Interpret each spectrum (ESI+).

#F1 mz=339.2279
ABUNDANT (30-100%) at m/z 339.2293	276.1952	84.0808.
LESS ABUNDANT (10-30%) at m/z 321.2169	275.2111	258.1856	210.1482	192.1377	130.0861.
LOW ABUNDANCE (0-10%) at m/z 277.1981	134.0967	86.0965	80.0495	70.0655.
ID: Ion formula probably C18H31N2O4+. Estimated probability 0.64. tR 2.5 min.
Assigned peaks: m/z 70.0655 C4H8N+; m/z 80.0495 C5H6N+; m/z 84.0808 C5H10N+; m/z 86.0965 C5H12N+; m/z 130.0861 C6H12NO2+; m/z 134.0967 C9H12N+; m/z 192.1377 C12H18NO+; m/z 210.1482 C12H20NO2+; m/z 258.1856 C17H24NO+; m/z 275.2111 C17H27N2O+; m/z 276.1952 C17H26NO2+; m/z 321.2169 C18H29N2O3+; m/z 339.2293 C18H31N2O4+ precursor
Candidates for C18H30N2O4 [M+H]+, with the chance of each: NC(CCCCn1cccc1CCCCCCCC(=O)O)C(=O)O (in silico) (0.16); other (0.84)

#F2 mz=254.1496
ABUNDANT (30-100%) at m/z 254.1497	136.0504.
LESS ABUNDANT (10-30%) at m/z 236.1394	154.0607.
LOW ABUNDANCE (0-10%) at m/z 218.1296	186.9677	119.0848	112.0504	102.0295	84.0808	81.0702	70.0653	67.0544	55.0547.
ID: Ion formula probably C12H20N3O3+. Estimated probability 0.70. tR 2.5 min.
Assigned peaks: m/z 55.0547 C4H7+; m/z 67.0544 C5H7+; m/z 70.0653 C4H8N+; m/z 81.0702 C6H9+; m/z 84.0808 C5H10N+; m/z 112.0504 C4H6N3O+; m/z 119.0848 C9H11+; m/z 136.0504 C6H6N3O+; m/z 154.0607 C6H8N3O2+; m/z 218.1296 C12H16N3O+; m/z 236.1394 C12H18N3O2+; m/z 254.1497 C12H20N3O3+ precursor

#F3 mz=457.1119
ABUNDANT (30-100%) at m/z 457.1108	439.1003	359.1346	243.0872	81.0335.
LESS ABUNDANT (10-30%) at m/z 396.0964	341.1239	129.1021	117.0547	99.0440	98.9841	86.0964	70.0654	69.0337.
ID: flavin mononucleotide, C17H21N4O9P, [M+H]+, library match (level 2). SMILES n1c2c(=O)[nH]c(=O)nc-2n(CC(O)C(O)C(O)COP(=O)(O)O)c2cc(C)c(C)cc12. Class: Nucleosides, nucleotides, and analogues / Flavin nucleotides. tR 2.2 min.
Assigned peaks: m/z 69.0337 C4H5O+; m/z 70.0654 C4H8N+; m/z 81.0335 C5H5O+; m/z 98.9841 H4O4P+; m/z 99.0440 C5H7O2+; m/z 117.0547 C5H9O3+; m/z 359.1346 C17H19N4O5+; m/z 396.0964 C16H19N3O7P+; m/z 439.1003 C17H20N4O8P+; m/z 457.1108 C17H22N4O9P+ precursor

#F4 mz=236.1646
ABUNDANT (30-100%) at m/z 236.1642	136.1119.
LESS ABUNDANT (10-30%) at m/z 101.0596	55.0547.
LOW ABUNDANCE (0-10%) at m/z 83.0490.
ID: The ion is C14H22NO2+. Estimated probability 1.00. tR 2.5 min.
Assigned peaks: m/z 55.0547 C4H7+; m/z 83.0490 C5H7O+; m/z 101.0596 C5H9O2+; m/z 136.1119 C9H14N+; m/z 236.1642 C14H22NO2+ precursor

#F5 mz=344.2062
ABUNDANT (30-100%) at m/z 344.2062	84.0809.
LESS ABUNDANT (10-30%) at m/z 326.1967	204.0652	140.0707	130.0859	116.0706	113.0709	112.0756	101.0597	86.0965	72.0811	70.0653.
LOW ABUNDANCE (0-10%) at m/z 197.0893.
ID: Ion C17H30NO6+; neutral C17H29NO6, RDBE 4; structure open. tR 2.5 min.
Assigned peaks: m/z 70.0653 C4H8N+; m/z 72.0811 C4H10N+; m/z 84.0809 C5H10N+; m/z 86.0965 C5H12N+; m/z 101.0597 C5H9O2+; m/z 112.0756 C6H10NO+; m/z 116.0706 C5H10NO2+; m/z 130.0859 C6H12NO2+; m/z 140.0707 C7H10NO2+; m/z 326.1967 C17H28NO5+; m/z 344.2062 C17H30NO6+ precursor

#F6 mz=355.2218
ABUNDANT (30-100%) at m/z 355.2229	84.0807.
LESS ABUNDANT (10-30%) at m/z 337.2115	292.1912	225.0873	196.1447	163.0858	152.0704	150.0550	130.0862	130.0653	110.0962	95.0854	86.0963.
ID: Ion formula probably C18H31N2O5+. Estimated probability 0.88. tR 2.5 min.
Assigned peaks: m/z 84.0807 C5H10N+; m/z 86.0963 C5H12N+; m/z 95.0854 C7H11+; m/z 110.0962 C7H12N+; m/z 130.0653 C9H8N+; m/z 130.0862 C6H12NO2+; m/z 150.0550 C8H8NO2+; m/z 152.0704 C8H10NO2+; m/z 163.0858 C9H11N2O+; m/z 225.0873 C10H13N2O4+; m/z 292.1912 C17H26NO3+; m/z 337.2115 C18H29N2O4+; m/z 355.2229 C18H31N2O5+ precursor

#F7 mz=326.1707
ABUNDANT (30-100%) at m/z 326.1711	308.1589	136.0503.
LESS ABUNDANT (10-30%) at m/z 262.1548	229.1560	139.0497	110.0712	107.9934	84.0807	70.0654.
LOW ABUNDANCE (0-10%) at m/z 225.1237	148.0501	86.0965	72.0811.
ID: Likely formula C15H23N3O5 ([M+H]+, ion C15H24N3O5+). Estimated probability 0.78. tR 2.5 min.
Assigned peaks: m/z 70.0654 C4H8N+; m/z 72.0811 C4H10N+; m/z 84.0807 C5H10N+; m/z 86.0965 C5H12N+; m/z 107.9934 CH2NO5+; m/z 110.0712 C5H8N3+; m/z 136.0503 C6H6N3O+; m/z 139.0497 C6H7N2O2+; m/z 148.0501 C7H6N3O+; m/z 225.1237 C11H17N2O3+; m/z 262.1548 C14H20N3O2+; m/z 308.1589 C15H22N3O4+; m/z 326.1711 C15H24N3O5+ precursor
Candidates for C15H23N3O5 [M+H]+, with the chance of each: O=C(O)CCCCCCCC(=O)NC(Cc1cnc[nH]1)C(=O)O (in silico) (0.17); other (0.83)

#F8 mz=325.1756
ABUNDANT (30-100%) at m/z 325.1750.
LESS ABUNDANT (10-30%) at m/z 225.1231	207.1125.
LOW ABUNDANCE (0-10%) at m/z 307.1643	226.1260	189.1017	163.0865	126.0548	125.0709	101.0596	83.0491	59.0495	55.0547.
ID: Ion formula probably C16H25N2O5+. Estimated probability 0.80. tR 2.4 min.
Assigned peaks: m/z 55.0547 C4H7+; m/z 59.0495 C3H7O+; m/z 83.0491 C5H7O+; m/z 101.0596 C5H9O2+; m/z 125.0709 C6H9N2O+; m/z 126.0548 C6H8NO2+; m/z 163.0865 C9H11N2O+; m/z 189.1017 C11H13N2O+; m/z 207.1125 C11H15N2O2+; m/z 225.1231 C11H17N2O3+; m/z 307.1643 C16H23N2O4+; m/z 325.1750 C16H25N2O5+ precursor

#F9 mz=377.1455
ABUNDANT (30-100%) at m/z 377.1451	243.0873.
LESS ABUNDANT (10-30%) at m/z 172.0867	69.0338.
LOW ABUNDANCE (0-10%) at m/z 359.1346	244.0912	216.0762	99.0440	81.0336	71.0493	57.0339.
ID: Neutral formula C17H20N4O6 ([M+H]+); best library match Riboflavin, SMILES Cc1cc2nc3c(=O)[nH]c(=O)nc-3n(CC(O)C(O)C(O)CO)c2cc1C. tR 2.5 min.
Assigned peaks: m/z 57.0339 C3H5O+; m/z 69.0338 C4H5O+; m/z 71.0493 C4H7O+; m/z 81.0336 C5H5O+; m/z 99.0440 C5H7O2+; m/z 172.0867 C10H10N3+; m/z 216.0762 C11H10N3O2+; m/z 243.0873 C12H11N4O2+ from *n1c2nc(=O)[nH]c(=O)c-2nc2cc(C)c(C)cc21; m/z 359.1346 C17H19N4O5+; m/z 377.1451 C17H21N4O6+ precursor

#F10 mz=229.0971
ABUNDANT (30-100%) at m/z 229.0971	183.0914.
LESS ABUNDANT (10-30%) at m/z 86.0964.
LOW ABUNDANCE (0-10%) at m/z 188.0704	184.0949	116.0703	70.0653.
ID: Ion formula probably C13H13N2O2+. Estimated probability 0.76. tR 2.3 min.
Assigned peaks: m/z 70.0653 C4H8N+; m/z 183.0914 C12H11N2+; m/z 188.0704 C11H10NO2+; m/z 229.0971 C13H13N2O2+ precursor
Candidates for C13H12N2O2 [M+H]+, with the chance of each: CC1=NC(C(=O)O)Cc2c1[nH]c1ccccc21 (0.32); other (0.68)

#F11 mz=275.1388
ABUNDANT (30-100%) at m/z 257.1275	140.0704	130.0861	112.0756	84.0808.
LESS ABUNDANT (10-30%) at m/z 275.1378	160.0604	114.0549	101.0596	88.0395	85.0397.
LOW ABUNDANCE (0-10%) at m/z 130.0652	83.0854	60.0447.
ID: Likely formula C15H18N2O3 ([M+H]+, ion C15H19N2O3+). Estimated probability 0.95. tR 2.5 min.
Assigned peaks: m/z 60.0447 C2H6NO+; m/z 83.0854 C6H11+; m/z 84.0808 C5H10N+; m/z 85.0397 C3H5N2O+; m/z 88.0395 C3H6NO2+; m/z 101.0596 C5H9O2+; m/z 112.0756 C6H10NO+; m/z 114.0549 C5H8NO2+; m/z 130.0652 C9H8N+; m/z 130.0861 C6H12NO2+; m/z 140.0704 C7H10NO2+; m/z 257.1275 C15H17N2O2+; m/z 275.1378 C15H19N2O3+ precursor
Candidates for C15H18N2O3 [M+H]+, with the chance of each: O=C(O)CCCCNCC(=O)c1c[nH]c2ccccc12 (in silico) (0.10); other (0.90)

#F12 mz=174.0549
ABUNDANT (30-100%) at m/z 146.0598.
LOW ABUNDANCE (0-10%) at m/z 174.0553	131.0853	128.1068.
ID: The ion is C10H8NO2+. Estimated probability 0.99. tR 2.4 min.
Assigned peaks: m/z 146.0598 C9H8NO+; m/z 174.0553 C10H8NO2+ precursor
Candidates, with the chance of each: N-Phenylmaleimide, O=C1C=CC(=O)N1c1ccccc1 as [M+H]+ (0.09); (2-oxo-2,3-dihydro-1H-indol-3-yl)acetic acid, O=C(O)CC1C(O)=Nc2ccccc21 as [M+H-H2O]+ (0.06); other (0.85)

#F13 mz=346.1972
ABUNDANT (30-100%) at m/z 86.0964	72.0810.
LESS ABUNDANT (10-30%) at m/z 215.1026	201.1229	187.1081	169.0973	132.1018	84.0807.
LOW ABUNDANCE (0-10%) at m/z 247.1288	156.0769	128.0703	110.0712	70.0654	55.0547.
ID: Likely formula C15H27N3O6 ([M+H]+, ion C15H28N3O6+). Estimated probability 0.97. tR 2.3 min.
Assigned peaks: m/z 55.0547 C4H7+; m/z 70.0654 C4H8N+; m/z 72.0810 C4H10N+; m/z 84.0807 C5H10N+; m/z 86.0964 C5H12N+; m/z 110.0712 C5H8N3+; m/z 128.0703 C6H10NO2+; m/z 132.1018 C6H14NO2+; m/z 156.0769 C6H10N3O2+; m/z 169.0973 C8H13N2O2+; m/z 187.1081 C8H15N2O3+; m/z 201.1229 C9H17N2O3+; m/z 215.1026 C9H15N2O4+; m/z 247.1288 C10H19N2O5+
Candidates for C15H27N3O6 [M+H]+, with the chance of each: Val-Asp-Ile, CCC(C)C(NC(=O)C(CC(=O)O)NC(=O)C(N)C(C)C)C(=O)O (0.09); Val-Asp-Leu, CC(C)CC(NC(=O)C(CC(=O)O)NC(=O)C(N)C(C)C)C(=O)O (0.07); other (0.84)

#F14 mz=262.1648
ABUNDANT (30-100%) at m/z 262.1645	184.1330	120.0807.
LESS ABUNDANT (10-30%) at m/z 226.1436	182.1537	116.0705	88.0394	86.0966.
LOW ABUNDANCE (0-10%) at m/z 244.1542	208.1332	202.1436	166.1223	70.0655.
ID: Likely formula C12H23NO5 ([M+H]+, ion C12H24NO5+). Estimated probability 1.00. tR 2.2 min.
Assigned peaks: m/z 70.0655 C4H8N+; m/z 86.0966 C5H12N+; m/z 88.0394 C3H6NO2+; m/z 116.0705 C5H10NO2+; m/z 120.0807 C8H10N+; m/z 166.1223 C10H16NO+; m/z 182.1537 C11H20NO+; m/z 184.1330 C10H18NO2+; m/z 202.1436 C10H20NO3+; m/z 208.1332 C12H18NO2+; m/z 226.1436 C12H20NO3+; m/z 244.1542 C12H22NO4+; m/z 262.1645 C12H24NO5+ precursor

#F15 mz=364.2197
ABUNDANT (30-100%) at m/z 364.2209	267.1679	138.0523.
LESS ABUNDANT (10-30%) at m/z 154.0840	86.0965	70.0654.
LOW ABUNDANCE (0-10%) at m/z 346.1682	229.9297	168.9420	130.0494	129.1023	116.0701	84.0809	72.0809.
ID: Likely formula C17H31N3O4 ([M+Na]+, ion C17H31N3NaO4+). Estimated probability 0.95. tR 2.4 min.
Assigned peaks: m/z 70.0654 C4H8N+; m/z 72.0809 C4H10N+; m/z 84.0809 C5H10N+; m/z 86.0965 C5H12N+; m/z 116.0701 C5H10NO2+; m/z 129.1023 C6H13N2O+; m/z 130.0494 C5H8NO3+; m/z 138.0523 C5H9NNaO2+; m/z 154.0840 C6H13NNaO2+; m/z 267.1679 C12H24N2NaO3+; m/z 364.2209 C17H31N3NaO4+ precursor
Candidates for C17H31N3O4 [M+Na]+, with the chance of each: Ile-Leu-Pro, CCC(C)C(N)C(=O)NC(CC(C)C)C(=O)N1CCCC1C(=O)O (0.06); Ile-Ile-Pro, CCC(C)C(N)C(=O)NC(C(=O)N1CCCC1C(=O)O)C(C)CC (0.05); other (0.89)

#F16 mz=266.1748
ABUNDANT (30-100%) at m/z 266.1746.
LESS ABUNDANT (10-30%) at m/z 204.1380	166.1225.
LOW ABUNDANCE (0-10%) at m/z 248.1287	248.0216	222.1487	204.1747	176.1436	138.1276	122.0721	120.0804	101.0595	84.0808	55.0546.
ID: The ion is C15H24NO3+. Estimated probability 0.99. tR 2.3 min.
Assigned peaks: m/z 55.0546 C4H7+; m/z 84.0808 C5H10N+; m/z 101.0595 C5H9O2+; m/z 120.0804 C8H10N+; m/z 138.1276 C9H16N+; m/z 166.1225 C10H16NO+; m/z 176.1436 C12H18N+; m/z 204.1380 C13H18NO+; m/z 204.1747 C14H22N+; m/z 222.1487 C13H20NO2+; m/z 266.1746 C15H24NO3+ precursor

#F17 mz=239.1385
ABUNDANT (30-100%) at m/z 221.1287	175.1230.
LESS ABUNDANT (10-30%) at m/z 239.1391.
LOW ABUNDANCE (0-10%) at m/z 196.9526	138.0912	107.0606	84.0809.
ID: Likely formula C12H18N2O3 ([M+H]+, ion C12H19N2O3+). Class: Carboxylic acids and derivatives. Estimated probability 0.94. tR 2.2 min.
Assigned peaks: m/z 84.0809 C5H10N+; m/z 107.0606 C6H7N2+; m/z 138.0912 C8H12NO+; m/z 175.1230 C11H15N2+; m/z 221.1287 C12H17N2O2+; m/z 239.1391 C12H19N2O3+ precursor

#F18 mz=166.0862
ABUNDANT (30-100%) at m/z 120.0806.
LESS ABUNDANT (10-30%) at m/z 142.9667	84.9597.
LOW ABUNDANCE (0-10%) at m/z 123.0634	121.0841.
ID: The ion is C9H12NO2+. Class: Carboxylic acids and derivatives. Estimated probability 1.00. tR 2.5 min.
Assigned peaks: m/z 120.0806 C8H10N+

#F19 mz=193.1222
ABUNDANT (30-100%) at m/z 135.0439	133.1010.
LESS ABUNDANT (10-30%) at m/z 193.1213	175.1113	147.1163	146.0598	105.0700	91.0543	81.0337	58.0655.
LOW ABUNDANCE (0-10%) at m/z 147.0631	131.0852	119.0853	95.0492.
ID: The ion is C12H17O2+. Estimated probability 1.00. tR 2.4 min.
Assigned peaks: m/z 81.0337 C5H5O+; m/z 91.0543 C7H7+; m/z 95.0492 C6H7O+; m/z 105.0700 C8H9+; m/z 119.0853 C9H11+; m/z 131.0852 C10H11+; m/z 133.1010 C10H13+; m/z 135.0439 C8H7O2+; m/z 147.1163 C11H15+; m/z 175.1113 C12H15O+; m/z 193.1213 C12H17O2+ precursor

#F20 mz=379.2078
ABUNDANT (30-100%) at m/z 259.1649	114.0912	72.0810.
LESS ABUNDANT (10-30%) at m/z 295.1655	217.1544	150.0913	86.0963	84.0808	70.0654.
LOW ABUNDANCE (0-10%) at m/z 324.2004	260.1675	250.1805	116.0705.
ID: Likely formula C16H30N2O8 ([M+H]+, ion C16H31N2O8+). Class: Carboxylic acids and derivatives. Estimated probability 0.96. tR 2.2 min.
Assigned peaks: m/z 70.0654 C4H8N+; m/z 72.0810 C4H10N+; m/z 84.0808 C5H10N+; m/z 86.0963 C5H12N+; m/z 114.0912 C6H12NO+; m/z 116.0705 C5H10NO2+; m/z 150.0913 C9H12NO+; m/z 217.1544 C10H21N2O3+; m/z 250.1805 C15H24NO2+; m/z 259.1649 C12H23N2O4+; m/z 295.1655 C15H23N2O4+; m/z 324.2004 C14H30NO7+

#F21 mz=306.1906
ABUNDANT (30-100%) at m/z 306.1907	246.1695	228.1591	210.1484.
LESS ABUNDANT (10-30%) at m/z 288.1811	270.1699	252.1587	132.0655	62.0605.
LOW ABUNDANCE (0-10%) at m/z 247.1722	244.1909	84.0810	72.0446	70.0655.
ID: Likely formula C14H27NO6 ([M+H]+, ion C14H28NO6+). Estimated probability 0.99. tR 2.2 min.
Assigned peaks: m/z 62.0605 C2H8NO+; m/z 70.0655 C4H8N+; m/z 72.0446 C3H6NO+; m/z 84.0810 C5H10N+; m/z 132.0655 C5H10NO3+; m/z 210.1484 C12H20NO2+; m/z 228.1591 C12H22NO3+; m/z 244.1909 C13H26NO3+; m/z 246.1695 C12H24NO4+; m/z 252.1587 C14H22NO3+; m/z 270.1699 C14H24NO4+; m/z 288.1811 C14H26NO5+; m/z 306.1907 C14H28NO6+ precursor

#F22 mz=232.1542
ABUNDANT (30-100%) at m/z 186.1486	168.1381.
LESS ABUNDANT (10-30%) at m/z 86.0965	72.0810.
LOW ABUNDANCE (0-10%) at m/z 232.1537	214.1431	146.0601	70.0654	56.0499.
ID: The ion is C11H22NO4+. Class: Carboxylic acids and derivatives. Estimated probability 1.00. tR 2.3 min.
Assigned peaks: m/z 56.0499 C3H6N+; m/z 70.0654 C4H8N+; m/z 72.0810 C4H10N+; m/z 86.0965 C5H12N+; m/z 168.1381 C10H18NO+; m/z 186.1486 C10H20NO2+; m/z 214.1431 C11H20NO3+; m/z 232.1537 C11H22NO4+ precursor

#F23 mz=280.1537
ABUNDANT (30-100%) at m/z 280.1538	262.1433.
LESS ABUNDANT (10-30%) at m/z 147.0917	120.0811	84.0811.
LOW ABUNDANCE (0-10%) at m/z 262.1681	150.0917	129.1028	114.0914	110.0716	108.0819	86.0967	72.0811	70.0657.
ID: The ion is C15H22NO4+. Estimated probability 0.99. tR 2.2 min.
Assigned peaks: m/z 70.0657 C4H8N+; m/z 72.0811 C4H10N+; m/z 84.0811 C5H10N+; m/z 86.0967 C5H12N+; m/z 114.0914 C6H12NO+; m/z 120.0811 C8H10N+; m/z 150.0917 C9H12NO+; m/z 262.1433 C15H20NO3+; m/z 280.1538 C15H22NO4+ precursor

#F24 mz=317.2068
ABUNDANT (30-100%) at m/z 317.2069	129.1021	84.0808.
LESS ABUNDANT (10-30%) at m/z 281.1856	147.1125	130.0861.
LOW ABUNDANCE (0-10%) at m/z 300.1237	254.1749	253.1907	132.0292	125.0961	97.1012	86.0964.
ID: Likely formula C15H28N2O5 ([M+H]+, ion C15H29N2O5+). Class: Carboxylic acids and derivatives. Estimated probability 0.98. tR 2.2 min.
Assigned peaks: m/z 84.0808 C5H10N+; m/z 86.0964 C5H12N+; m/z 97.1012 C7H13+; m/z 125.0961 C8H13O+; m/z 129.1021 C6H13N2O+; m/z 130.0861 C6H12NO2+; m/z 132.0292 C4H6NO4+; m/z 147.1125 C6H15N2O2+; m/z 253.1907 C14H25N2O2+; m/z 254.1749 C14H24NO3+; m/z 281.1856 C15H25N2O3+; m/z 317.2069 C15H29N2O5+ precursor
Candidates for C15H28N2O5 [M+H]+, with the chance of each: 9-[[(1S)-5-amino-1-carboxypentyl]amino]-9-oxononanoic acid, NCCCCC(NC(=O)CCCCCCCC(=O)O)C(=O)O (in silico) (0.17); 9-[[(5S)-5-amino-5-carboxypentyl]amino]-9-oxononanoic acid, NC(CCCCNC(=O)CCCCCCCC(=O)O)C(=O)O (0.11); other (0.72)

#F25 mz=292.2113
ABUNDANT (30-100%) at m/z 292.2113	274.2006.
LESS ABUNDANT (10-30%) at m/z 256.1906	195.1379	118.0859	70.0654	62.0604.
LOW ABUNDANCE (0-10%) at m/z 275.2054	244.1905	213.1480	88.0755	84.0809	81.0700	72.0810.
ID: Likely formula C14H29NO5 ([M+H]+, ion C14H30NO5+). Estimated probability 0.88. tR 2.3 min.
Assigned peaks: m/z 62.0604 C2H8NO+; m/z 70.0654 C4H8N+; m/z 72.0810 C4H10N+; m/z 81.0700 C6H9+; m/z 84.0809 C5H10N+; m/z 88.0755 C4H10NO+; m/z 118.0859 C5H12NO2+; m/z 195.1379 C12H19O2+; m/z 213.1480 C12H21O3+; m/z 244.1905 C13H26NO3+; m/z 256.1906 C14H26NO3+; m/z 274.2006 C14H28NO4+; m/z 292.2113 C14H30NO5+ precursor

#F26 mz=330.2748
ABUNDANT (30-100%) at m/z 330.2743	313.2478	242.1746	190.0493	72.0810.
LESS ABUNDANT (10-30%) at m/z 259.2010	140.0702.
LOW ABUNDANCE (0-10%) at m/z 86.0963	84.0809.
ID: Likely formula C17H35N3O3 ([M+H]+, ion C17H36N3O3+). Estimated probability 0.95. tR 2.2 min.
Assigned peaks: m/z 72.0810 C4H10N+; m/z 84.0809 C5H10N+; m/z 86.0963 C5H12N+; m/z 140.0702 C7H10NO2+; m/z 242.1746 C13H24NO3+; m/z 259.2010 C13H27N2O3+; m/z 313.2478 C17H33N2O3+; m/z 330.2743 C17H36N3O3+ precursor
Candidates for C17H35N3O3 [M+H]+, with the chance of each: NCCCCNCCCNC(=O)CCCCCCCCC(=O)O (in silico) (0.14); NCCCNCCCCNC(=O)CCCCCCCCC(=O)O (in silico) (0.07); other (0.79)

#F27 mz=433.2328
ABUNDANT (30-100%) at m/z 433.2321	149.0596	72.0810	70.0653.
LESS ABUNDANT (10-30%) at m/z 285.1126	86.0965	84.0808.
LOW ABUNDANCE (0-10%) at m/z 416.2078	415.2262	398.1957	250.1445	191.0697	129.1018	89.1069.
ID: The ion is C23H33N2O6+. Estimated probability 0.99. tR 2.4 min.
Assigned peaks: m/z 70.0653 C4H8N+; m/z 72.0810 C4H10N+; m/z 84.0808 C5H10N+; m/z 86.0965 C5H12N+; m/z 89.1069 C4H13N2+; m/z 129.1018 C6H13N2O+; m/z 149.0596 C9H9O2+; m/z 191.0697 C11H11O3+; m/z 250.1445 C14H20NO3+; m/z 285.1126 C17H17O4+; m/z 398.1957 C23H28NO5+; m/z 416.2078 C23H30NO6+; m/z 433.2321 C23H33N2O6+ precursor

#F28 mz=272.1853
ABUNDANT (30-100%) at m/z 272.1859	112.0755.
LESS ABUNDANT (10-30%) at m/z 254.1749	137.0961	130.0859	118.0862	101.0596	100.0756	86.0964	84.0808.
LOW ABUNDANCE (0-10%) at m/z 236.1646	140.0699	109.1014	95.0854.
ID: The ion is C14H26NO4+. Class: Carboxylic acids and derivatives. Estimated probability 0.99. tR 2.2 min.
Assigned peaks: m/z 84.0808 C5H10N+; m/z 86.0964 C5H12N+; m/z 95.0854 C7H11+; m/z 100.0756 C5H10NO+; m/z 101.0596 C5H9O2+; m/z 109.1014 C8H13+; m/z 112.0755 C6H10NO+; m/z 118.0862 C5H12NO2+; m/z 130.0859 C6H12NO2+; m/z 137.0961 C9H13O+; m/z 140.0699 C7H10NO2+; m/z 236.1646 C14H22NO2+; m/z 254.1749 C14H24NO3+; m/z 272.1859 C14H26NO4+ precursor

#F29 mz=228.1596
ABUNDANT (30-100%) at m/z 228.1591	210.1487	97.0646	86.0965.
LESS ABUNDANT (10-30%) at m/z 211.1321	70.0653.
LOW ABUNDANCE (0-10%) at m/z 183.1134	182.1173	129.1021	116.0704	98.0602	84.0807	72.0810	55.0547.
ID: The ion is C12H22NO3+. Estimated probability 0.98. tR 2.2 min.
Assigned peaks: m/z 55.0547 C4H7+; m/z 70.0653 C4H8N+; m/z 72.0810 C4H10N+; m/z 84.0807 C5H10N+; m/z 86.0965 C5H12N+; m/z 97.0646 C6H9O+; m/z 98.0602 C5H8NO+; m/z 116.0704 C5H10NO2+; m/z 182.1173 C10H16NO2+; m/z 210.1487 C12H20NO2+; m/z 211.1321 C12H19O3+; m/z 228.1591 C12H22NO3+ precursor

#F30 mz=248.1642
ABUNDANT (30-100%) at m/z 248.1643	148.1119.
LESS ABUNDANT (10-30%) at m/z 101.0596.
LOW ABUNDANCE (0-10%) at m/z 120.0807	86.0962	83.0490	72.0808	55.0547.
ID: The ion is C15H22NO2+. Estimated probability 1.00. tR 2.4 min.
Assigned peaks: m/z 55.0547 C4H7+; m/z 72.0808 C4H10N+; m/z 83.0490 C5H7O+; m/z 86.0962 C5H12N+; m/z 101.0596 C5H9O2+; m/z 120.0807 C8H10N+; m/z 148.1119 C10H14N+; m/z 248.1643 C15H22NO2+ precursor

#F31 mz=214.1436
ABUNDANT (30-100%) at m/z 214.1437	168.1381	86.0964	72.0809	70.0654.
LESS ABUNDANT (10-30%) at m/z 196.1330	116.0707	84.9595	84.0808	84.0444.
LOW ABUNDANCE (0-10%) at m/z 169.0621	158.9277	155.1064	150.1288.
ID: Likely formula C11H19NO3 ([M+H]+, ion C11H20NO3+). Class: Carboxylic acids and derivatives. Estimated probability 0.82. tR 2.5 min.
Assigned peaks: m/z 70.0654 C4H8N+; m/z 72.0809 C4H10N+; m/z 84.0444 C4H6NO+; m/z 84.0808 C5H10N+; m/z 86.0964 C5H12N+; m/z 116.0707 C5H10NO2+; m/z 155.1064 C9H15O2+; m/z 168.1381 C10H18NO+; m/z 196.1330 C11H18NO2+; m/z 214.1437 C11H20NO3+ precursor

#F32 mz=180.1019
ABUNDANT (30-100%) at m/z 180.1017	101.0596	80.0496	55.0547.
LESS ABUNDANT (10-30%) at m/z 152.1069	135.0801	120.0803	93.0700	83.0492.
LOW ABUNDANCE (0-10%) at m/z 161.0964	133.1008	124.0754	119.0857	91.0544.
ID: The ion is C10H14NO2+. Estimated probability 0.99. tR 2.4 min.
Assigned peaks: m/z 55.0547 C4H7+; m/z 80.0496 C5H6N+; m/z 83.0492 C5H7O+; m/z 91.0544 C7H7+; m/z 93.0700 C7H9+; m/z 101.0596 C5H9O2+; m/z 119.0857 C9H11+; m/z 120.0803 C8H10N+; m/z 124.0754 C7H10NO+; m/z 135.0801 C9H11O+; m/z 152.1069 C9H14NO+; m/z 180.1017 C10H14NO2+ precursor
Candidates for C10H14NO2 [M]+, with the chance of each: carboxybutylpyridinium, O=C(O)CCCC[n+]1ccccc1 (0.23); other (0.77)

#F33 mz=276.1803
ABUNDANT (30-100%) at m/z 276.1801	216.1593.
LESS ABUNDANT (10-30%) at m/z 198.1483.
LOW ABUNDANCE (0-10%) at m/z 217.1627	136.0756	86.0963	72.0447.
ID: Likely formula C13H25NO5 ([M+H]+, ion C13H26NO5+). Estimated probability 0.96. tR 2.2 min.
Assigned peaks: m/z 72.0447 C3H6NO+; m/z 86.0963 C5H12N+; m/z 136.0756 C8H10NO+; m/z 198.1483 C11H20NO2+; m/z 216.1593 C11H22NO3+; m/z 276.1801 C13H26NO5+ precursor

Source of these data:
Organism or sample type: Mus musculus
MS platform: Q Exactive
Preparation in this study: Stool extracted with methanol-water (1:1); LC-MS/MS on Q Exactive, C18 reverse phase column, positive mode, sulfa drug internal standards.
Sleep: sleep deprivation
Treatment: MV
Latitude and longitude as deposited: 42.06 N, 87.67 W
Strain: C57BL/6N
Material: stool
Method: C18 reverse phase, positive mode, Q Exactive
Extract: methanol-water (1:1)
Time: post stress
Study: ONR Primary - Stool
